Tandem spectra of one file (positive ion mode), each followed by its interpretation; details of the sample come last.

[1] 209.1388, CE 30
[59.0495,39.40] C3H7O+
[67.0545,12.08] C5H7+
[81.0700,30.13] C6H9+
[87.0443,7.54] C4H7O2+
[89.0599,100.00] C4H9O2+
[93.0703,9.02] C7H9+
[95.0858,26.29] C7H11+
[103.0391,79.15] C4H7O3+
[103.0759,9.39] C5H11O2+
[133.0862,48.66] C6H13O3+
Call: Ion C9H21O5+, likely [M+H]+ of C9H20O5; structure open. Likely class: Organooxygen compounds. (p = 0.89). It comes off at 1.5 min.
Candidates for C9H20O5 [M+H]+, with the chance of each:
COCCOCCOCCOCCO (0.17)
3-[2-[2-(2-hydroxyethoxy)ethoxy]ethoxy]propan-1-ol, OCCCOCCOCCOCCO (in silico) (0.11)
not listed (0.72)

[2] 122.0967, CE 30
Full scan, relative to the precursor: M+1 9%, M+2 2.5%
[79.0543,1.27] C6H7+
[81.0700,0.67] C6H9+
[107.0732,0.63] C7H9N+•
[122.0966,100.00] precursor
Call: Composition C8H12N+; not identified further. Likely class: Pyridines and derivatives. (p = 1.00). It comes off at 1.5 min.

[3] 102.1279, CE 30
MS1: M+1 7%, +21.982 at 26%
[58.0654,4.83] C3H8N+
[60.0811,36.84] C3H10N+
[72.0809,1.23]
[74.0601,1.49]
[74.0965,12.60] C4H12N+
[102.1279,100.00] precursor
Call: Composition C6H16N+; not identified further. Likely class: Organonitrogen compounds. (p = 1.00). It comes off at 1.6 min.

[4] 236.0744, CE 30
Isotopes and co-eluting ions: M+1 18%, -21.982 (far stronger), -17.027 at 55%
[83.8867,6.49]
[95.0493,9.63] C6H7O+
[104.0828,7.26]
[141.0008,33.30] C6H5O2S+ (piece *S(=O)(=O)c1ccccc1)
[219.0486,100.00] C12H11O2S+
Call: C12H10O2S, seen as [M+NH4]+; assigned to Diphenylsulfone, O=S(=O)(c1ccccc1)c1ccccc1. Likely class: Benzene and substituted derivatives. (p = 0.95). It comes off at 1.6 min.
Candidates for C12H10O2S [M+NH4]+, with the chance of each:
Diphenylsulfone, O=S(=O)(c1ccccc1)c1ccccc1 (0.95)
not listed (0.05)

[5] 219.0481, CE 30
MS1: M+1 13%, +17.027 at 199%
[53.0389,16.41] C4H5+
[77.0388,3.12]
[89.0594,3.16]
[95.0493,63.23] C6H7O+
[105.0450,20.14]
[141.0007,94.04] C6H5O2S+
[219.0479,100.00] precursor
Call: Composition C12H11O2S+; not identified further. Likely class: Benzene and substituted derivatives. (p = 1.00). It comes off at 1.6 min.

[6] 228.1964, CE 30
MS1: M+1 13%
[67.0545,24.45] C5H7+
[81.0700,44.09] C6H9+
[83.0856,46.92] C6H11+
[95.0857,100.00] C7H11+
[97.1013,27.69] C7H13+
[109.1015,62.35] C8H13+
[141.0007,22.85]
[175.1486,76.12] C13H19+
[193.1593,44.70] C13H21O+
[228.1960,20.53] precursor
Call: Composition C13H26NO2+; not identified further. Likely class: Fatty Acyls. (p = 1.00). It comes off at 1.6 min.

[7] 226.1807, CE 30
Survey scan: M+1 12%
[67.0544,33.03] C5H7+
[81.0700,90.42] C6H9+
[95.0857,84.87] C7H11+
[107.0856,45.04] C8H11+
[131.0860,39.10] C10H11+
[163.1480,48.70] C12H19+
[173.1332,98.99] C13H17+
[180.1749,50.92] C12H22N+
[209.1542,40.02] C13H21O2+
[226.1801,100.00] precursor
Call: Composition C13H24NO2+; not identified further. (p = 1.00). It comes off at 1.6 min.

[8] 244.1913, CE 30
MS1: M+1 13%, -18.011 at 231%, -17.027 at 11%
[81.0702,12.78] C6H9+
[83.0857,14.04] C6H11+
[97.1012,12.59] C7H13+
[121.1012,9.62] C9H13+
[163.1483,36.82] C12H19+
[180.1750,11.62] C12H22N+
[181.1588,24.24] C12H21O+
[200.2412,9.18]
[226.1805,100.00] C13H24NO2+
[244.1893,6.46] precursor
Call: Ion C13H26NO3+, likely [M+H]+ of C13H25NO3; structure open. Likely class: Fatty Acyls. (p = 0.96). It comes off at 1.6 min.
Candidates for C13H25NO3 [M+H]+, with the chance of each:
12-formamidododecanoic acid, O=CNCCCCCCCCCCCC(=O)O (0.16)
N-Undecanoylglycine, CCCCCCCCCCC(=O)NCC(=O)O (0.09)
13-amino-13-oxotridecanoic acid, NC(=O)CCCCCCCCCCCC(=O)O (in silico) (0.03)
not listed (0.72)

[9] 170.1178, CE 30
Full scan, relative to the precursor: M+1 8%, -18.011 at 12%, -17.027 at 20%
[55.0547,24.97] C4H7+
[83.0857,44.37] C6H11+
[97.1013,78.08] C7H13+
[107.0857,60.09] C8H11+
[124.1122,33.23] C8H14N+
[125.0964,75.03] C8H13O+
[135.0804,30.61] C9H11O+
[142.1232,28.41] C8H16NO+
[153.0916,29.79] C9H13O2+
[170.1176,100.00] precursor
Call: Composition C9H16NO2+; not identified further. (p = 1.00). It comes off at 1.6 min.

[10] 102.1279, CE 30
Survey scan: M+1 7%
[58.0655,3.57] C3H8N+
[60.0811,38.75] C3H10N+
[72.0808,1.25]
[74.0600,1.88]
[74.0964,13.21] C4H12N+
[102.1279,100.00] precursor
Call: Composition C6H16N+; not identified further. (p = 1.00). It comes off at 1.6 min.

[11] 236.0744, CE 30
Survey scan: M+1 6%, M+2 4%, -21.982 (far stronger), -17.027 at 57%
[60.9728,6.03]
[141.0012,11.76] C6H5O2S+
[219.0474,100.00] C12H11O2S+
[234.0798,6.33]
Call: Composition C12H14NO2S+; not identified further. (p = 0.92). It comes off at 1.6 min.

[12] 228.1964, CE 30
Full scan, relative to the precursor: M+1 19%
[67.0545,29.39] C5H7+
[69.0700,25.44] C5H9+
[81.0701,38.70] C6H9+
[83.0856,51.07] C6H11+
[95.0857,100.00] C7H11+
[97.1013,37.65] C7H13+
[109.1014,70.36] C8H13+
[175.1486,86.96] C13H19+
[193.1590,39.94] C13H21O+
[228.1962,25.61] precursor
Call: Composition C13H26NO2+; not identified further. Likely class: Fatty Acyls. (p = 1.00). It comes off at 1.6 min.

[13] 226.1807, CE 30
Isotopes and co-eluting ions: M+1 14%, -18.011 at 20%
[81.0699,86.87] C6H9+
[83.0856,29.88] C6H11+
[93.0702,28.30] C7H9+
[95.0857,63.50] C7H11+
[107.0857,51.19] C8H11+
[163.1482,51.81] C12H19+
[173.1332,82.85] C13H17+
[180.1758,32.31] C12H22N+
[209.1545,29.23] C13H21O2+
[226.1806,100.00] precursor
Call: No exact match. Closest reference: Brassylic acid, O=C(O)CCCCCCCCCCCC(=O)O ([M+H-H2O]+ 227.1642), shifted by -0.9840 (+HN -O). That gives C13H24NO2+. Likely change: O replaced by NH (such as acid to amide). The link is tentative. May be an in-source fragment of scan 8. It comes off at 1.6 min.

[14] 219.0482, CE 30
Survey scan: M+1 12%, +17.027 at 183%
[53.0390,15.62] C4H5+
[77.0387,4.26] C6H5+
[89.0599,3.63]
[95.0493,68.51] C6H7O+
[105.0450,20.87]
[141.0007,100.00] C6H5O2S+
[200.0223,3.53]
[219.0476,95.85] precursor
Call: Ion C12H11O2S+, likely [M+H]+ of C12H10O2S; structure open. Likely class: Benzene and substituted derivatives. (p = 1.00). It comes off at 1.6 min.
Candidates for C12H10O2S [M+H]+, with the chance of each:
Diphenylsulfone, O=S(=O)(c1ccccc1)c1ccccc1 (0.45)
not listed (0.55)

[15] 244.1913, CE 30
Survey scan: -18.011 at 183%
[69.0697,6.74] C5H9+
[81.0698,21.33] C6H9+
[83.0856,24.66] C6H11+
[95.0855,8.47] C7H11+
[97.1010,9.21] C7H13+
[121.1015,6.50] C9H13+
[163.1483,27.12] C12H19+
[180.1747,18.73] C12H22N+
[181.1588,17.86] C12H21O+
[226.1802,100.00] C13H24NO2+
Call: Ion C13H26NO3+, likely [M+H]+ of C13H25NO3; structure open. (p = 0.95). It comes off at 1.6 min.
Candidates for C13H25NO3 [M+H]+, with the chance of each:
12-formamidododecanoic acid, O=CNCCCCCCCCCCCC(=O)O (0.16)
N-Undecanoylglycine, CCCCCCCCCCC(=O)NCC(=O)O (0.09)
13-amino-13-oxotridecanoic acid, NC(=O)CCCCCCCCCCCC(=O)O (in silico) (0.03)
not listed (0.72)

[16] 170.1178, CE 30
[83.0856,55.64] C6H11+
[93.0702,24.79] C7H9+
[97.1014,78.35] C7H13+
[107.0857,61.52] C8H11+
[124.1122,26.97] C8H14N+
[125.0965,63.23] C8H13O+
[135.0803,34.36] C9H11O+
[142.1230,28.69] C8H16NO+
[153.0906,28.35] C9H13O2+
[170.1172,100.00] precursor
Call: Composition C9H16NO2+; not identified further. (p = 1.00). It comes off at 1.6 min.
Candidates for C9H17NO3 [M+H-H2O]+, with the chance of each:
9-amino-9-oxononanoic acid, NC(=O)CCCCCCCC(=O)O (0.10)
not listed (0.90)

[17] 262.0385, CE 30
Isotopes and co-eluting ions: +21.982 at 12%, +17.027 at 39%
[108.0446,47.75] C6H6NO+
[140.0708,8.82] C7H10NO2+
[150.0556,3.89]
[182.0816,100.00] C9H12NO3+
[262.0391,19.03] precursor
Call: Ion C9H12NO6S+, likely [M+H]+ of C9H11NO6S; structure open. Likely class: Organic sulfuric acids and derivatives. (p = 1.00). It comes off at 1.6 min.
Candidates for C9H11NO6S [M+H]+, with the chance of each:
(4-acetamido-2-methoxyphenyl) hydrogen sulfate, COc1cc(NC(C)=O)ccc1OS(=O)(=O)O (0.44)
COc1ccc(NC(C)=O)cc1OS(=O)(=O)O (in silico) (0.08)
not listed (0.48)

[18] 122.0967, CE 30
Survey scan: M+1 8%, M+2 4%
[79.0544,1.23] C6H7+
[81.0701,0.67] C6H9+
[107.0732,0.51] C7H9N+•
[122.0967,100.00] precursor
Call: Composition C8H12N+; not identified further. (p = 1.00). It comes off at 1.7 min.

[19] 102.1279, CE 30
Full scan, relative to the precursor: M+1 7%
[58.0656,3.83] C3H8N+
[60.0811,36.40] C3H10N+
[72.0808,1.65] C4H10N+
[74.0602,1.45]
[74.0967,10.35] C4H12N+
[102.1279,100.00] precursor
Call: Composition C6H16N+; not identified further. Likely class: Organonitrogen compounds. (p = 1.00). It comes off at 1.7 min.

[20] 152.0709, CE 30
[110.0602,60.35] C6H8NO+
[134.0599,3.28] C8H8NO+
[152.0709,100.00] precursor
Call: Composition C8H10NO2+; not identified further. Possibly formed in the source. (p = 1.00). It comes off at 1.7 min.

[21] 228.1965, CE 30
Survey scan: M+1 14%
[67.0545,24.01] C5H7+
[69.0701,24.07] C5H9+
[81.0701,38.70] C6H9+
[83.0858,47.78] C6H11+
[95.0857,100.00] C7H11+
[97.1011,37.43] C7H13+
[109.1014,69.73] C8H13+
[175.1487,81.59] C13H19+
[193.1593,38.79] C13H21O+
[228.1980,28.32] precursor
Call: Composition C13H26NO2+; not identified further. (p = 1.00). It comes off at 1.7 min.

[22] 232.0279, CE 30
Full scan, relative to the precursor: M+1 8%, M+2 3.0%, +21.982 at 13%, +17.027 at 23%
[110.0602,11.98] C6H8NO+
[152.0709,100.00] C8H10NO2+ (piece *Oc1ccc(NC(C)=O)cc1)
[232.0280,19.47] precursor
Call: C8H9NO5S, seen as [M+H]+; assigned to Paracetamol sulfate, CC(=O)Nc1ccc(OS(=O)(=O)O)cc1. Likely class: Organic sulfuric acids and derivatives. (p = 0.91). It comes off at 1.7 min.
Candidates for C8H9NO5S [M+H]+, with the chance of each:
Paracetamol sulfate, CC(=O)Nc1ccc(OS(=O)(=O)O)cc1 (0.91)
not listed (0.09)

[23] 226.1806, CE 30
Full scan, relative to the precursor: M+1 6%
[67.0545,36.30] C5H7+
[81.0700,80.33] C6H9+
[93.0700,32.68] C7H9+
[95.0858,66.70] C7H11+
[107.0857,41.57] C8H11+
[121.1016,26.23] C9H13+
[163.1483,44.83] C12H19+
[173.1327,81.00] C13H17+
[180.1747,40.27] C12H22N+
[226.1807,100.00] precursor
Call: Composition C13H24NO2+; not identified further. (p = 0.99). It comes off at 1.7 min.

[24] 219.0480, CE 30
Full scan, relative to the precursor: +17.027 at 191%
[53.0390,19.80] C4H5+
[57.0701,3.31]
[77.0388,4.12] C6H5+
[89.0597,2.89]
[95.0493,66.02] C6H7O+
[105.0452,22.63]
[141.0008,84.28] C6H5O2S+
[219.0479,100.00] precursor
Call: Ion C12H11O2S+, likely [M+H]+ of C12H10O2S; structure open. Likely class: Benzene and substituted derivatives. (p = 1.00). It comes off at 1.7 min.
Candidates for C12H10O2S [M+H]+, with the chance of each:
Diphenylsulfone, O=S(=O)(c1ccccc1)c1ccccc1 (0.45)
not listed (0.55)

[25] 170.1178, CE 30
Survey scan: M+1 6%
[55.0546,23.70] C4H7+
[83.0857,53.58] C6H11+
[97.1014,75.98] C7H13+
[107.0858,62.87] C8H11+
[124.1125,28.07] C8H14N+
[125.0964,78.25] C8H13O+
[135.0807,34.74] C9H11O+
[142.1231,31.88] C8H16NO+
[153.0911,27.23] C9H13O2+
[170.1176,100.00] precursor
Call: Composition C9H16NO2+; not identified further. (p = 1.00). It comes off at 1.7 min.

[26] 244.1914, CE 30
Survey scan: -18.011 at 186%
[69.0703,8.91] C5H9+
[83.0860,13.00] C6H11+
[95.0858,12.38] C7H11+
[97.1014,11.79] C7H13+
[107.0853,8.89] C8H11+
[163.1485,33.64] C12H19+
[180.1747,13.72] C12H22N+
[181.1593,27.03] C12H21O+
[198.1859,9.72] C12H24NO+
[226.1805,100.00] C13H24NO2+
Call: Ion C13H26NO3+, likely [M+H]+ of C13H25NO3; structure open. Likely class: Fatty Acyls. (p = 0.95). It comes off at 1.7 min.
Candidates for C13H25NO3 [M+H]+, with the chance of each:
13-amino-13-oxotridecanoic acid, NC(=O)CCCCCCCCCCCC(=O)O (in silico) (0.21)
not listed (0.79)

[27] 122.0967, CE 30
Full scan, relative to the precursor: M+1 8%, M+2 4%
[79.0544,1.03] C6H7+
[81.0699,0.70] C6H9+
[107.0732,0.64] C7H9N+•
[122.0966,100.00] precursor
Call: Composition C8H12N+; not identified further. (p = 1.00). It comes off at 1.7 min.

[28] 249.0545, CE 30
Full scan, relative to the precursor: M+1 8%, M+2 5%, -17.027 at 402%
[110.0605,3.71]
[152.0710,100.00] C8H10NO2+ (piece *Oc1ccc(NC(C)=O)cc1)
[232.0280,94.78] C8H10NO5S+
Call: C8H9NO5S, seen as [M+NH4]+; assigned to Paracetamol sulfate, CC(=O)Nc1ccc(OS(=O)(=O)O)cc1. Likely class: Organic sulfuric acids and derivatives. (p = 0.96). It comes off at 1.7 min.
Candidates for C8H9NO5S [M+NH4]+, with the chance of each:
Paracetamol sulfate, CC(=O)Nc1ccc(OS(=O)(=O)O)cc1 (0.96)
not listed (0.04)

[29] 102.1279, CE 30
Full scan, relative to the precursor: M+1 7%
[58.0655,5.80] C3H8N+
[60.0811,38.09] C3H10N+
[74.0600,1.55]
[74.0966,12.29] C4H12N+
[102.1279,100.00] precursor
Call: Composition C6H16N+; not identified further. Likely class: Organonitrogen compounds. (p = 1.00). It comes off at 1.7 min.

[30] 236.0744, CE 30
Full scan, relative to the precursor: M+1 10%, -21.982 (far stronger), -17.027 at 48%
[92.9171,5.72]
[95.0494,7.27] C6H7O+
[141.0007,29.79] C6H5O2S+ (piece *S(=O)(=O)c1ccccc1)
[204.9517,7.20]
[219.0481,100.00] C12H11O2S+
Call: C12H10O2S, seen as [M+NH4]+; assigned to Diphenylsulfone, O=S(=O)(c1ccccc1)c1ccccc1. Likely class: Benzene and substituted derivatives. (p = 0.95). It comes off at 1.7 min.
Candidates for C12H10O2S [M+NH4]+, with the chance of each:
Diphenylsulfone, O=S(=O)(c1ccccc1)c1ccccc1 (0.95)
not listed (0.05)

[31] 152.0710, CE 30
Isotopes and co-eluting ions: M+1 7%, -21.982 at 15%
[79.0544,3.07] C6H7+
[89.0598,3.98]
[90.0632,6.44]
[110.0603,57.28] C6H8NO+
[124.1124,2.22]
[134.0602,1.88]
[152.0710,100.00] precursor
Call: Composition C8H10NO2+; not identified further. Possibly formed in the source. (p = 1.00). It comes off at 1.7 min.

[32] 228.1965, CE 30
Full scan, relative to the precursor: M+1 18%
[67.0546,28.98] C5H7+
[69.0701,26.34] C5H9+
[81.0701,39.65] C6H9+
[83.0858,36.79] C6H11+
[95.0857,100.00] C7H11+
[97.1015,39.89] C7H13+
[109.1015,70.80] C8H13+
[175.1484,86.13] C13H19+
[193.1596,40.14] C13H21O+
[228.1967,23.02] precursor
Call: Composition C13H26NO2+; not identified further. Likely class: Fatty Acyls. (p = 1.00). It comes off at 1.7 min.

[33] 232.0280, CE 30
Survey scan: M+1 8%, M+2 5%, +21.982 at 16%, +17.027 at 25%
[110.0603,11.11] C6H8NO+
[152.0710,100.00] C8H10NO2+
[232.0282,22.22] precursor
Call: Composition C8H10NO5S+; not identified further. Likely class: Organic sulfuric acids and derivatives. (p = 1.00). It comes off at 1.8 min.

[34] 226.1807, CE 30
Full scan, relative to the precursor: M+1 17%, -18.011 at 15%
[67.0545,45.63] C5H7+
[81.0701,100.00] C6H9+
[83.0854,33.65] C6H11+
[95.0858,89.84] C7H11+
[107.0857,54.97] C8H11+
[163.1481,50.60] C12H19+
[173.1328,87.52] C13H17+
[191.1438,34.36] C13H19O+
[209.1552,40.47]
[226.1808,94.92] precursor
Call: Composition C13H24NO2+; not identified further. (p = 1.00). It comes off at 1.8 min.

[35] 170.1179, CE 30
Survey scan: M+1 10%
[55.0547,28.76] C4H7+
[83.0857,62.60] C6H11+
[97.1014,90.14] C7H13+
[107.0858,83.50] C8H11+
[124.1124,41.87] C8H14N+
[125.0964,97.61] C8H13O+
[135.0807,39.55] C9H11O+
[142.1230,43.33] C8H16NO+
[153.0915,29.66] C9H13O2+
[170.1178,100.00] precursor
Call: Composition C9H16NO2+; not identified further. (p = 1.00). It comes off at 1.8 min.

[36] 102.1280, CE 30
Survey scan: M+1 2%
[58.0655,5.62] C3H8N+
[60.0811,37.18] C3H10N+
[72.0808,1.48]
[74.0603,1.30]
[74.0966,10.35] C4H12N+
[102.1280,100.00] precursor
Call: Composition C6H16N+; not identified further. (p = 1.00). It comes off at 1.8 min.

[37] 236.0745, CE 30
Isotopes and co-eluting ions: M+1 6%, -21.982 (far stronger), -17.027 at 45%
[95.0492,7.14] C6H7O+
[141.0009,27.78] C6H5O2S+ (piece *S(=O)(=O)c1ccccc1)
[146.9581,5.61]
[219.0481,100.00] C12H11O2S+
Call: C12H10O2S, seen as [M+NH4]+; assigned to Diphenylsulfone, O=S(=O)(c1ccccc1)c1ccccc1. Likely class: Benzene and substituted derivatives. (p = 0.95). It comes off at 1.8 min.
Candidates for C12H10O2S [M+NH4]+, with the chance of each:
Diphenylsulfone, O=S(=O)(c1ccccc1)c1ccccc1 (0.95)
not listed (0.05)

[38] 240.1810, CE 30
[58.0654,26.78]
[89.0600,100.00] C4H9O2+
[89.9926,19.13]
[124.0143,18.85]
[133.0862,40.41]
[134.0902,22.18]
[183.9695,18.73]
[195.1236,97.17] C8H19O5+
Call: Composition C10H26NO5+; not identified further. (p = 0.97). It comes off at 1.8 min.

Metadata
Organism or sample type: Homo sapiens
Instrument: Thermo Q Exactive Plus Orbitrap
Method: HILIC, positive mode
Time: time point 20
Material: jejunum lumen supernatant
This injection: factor: Time point 20
Data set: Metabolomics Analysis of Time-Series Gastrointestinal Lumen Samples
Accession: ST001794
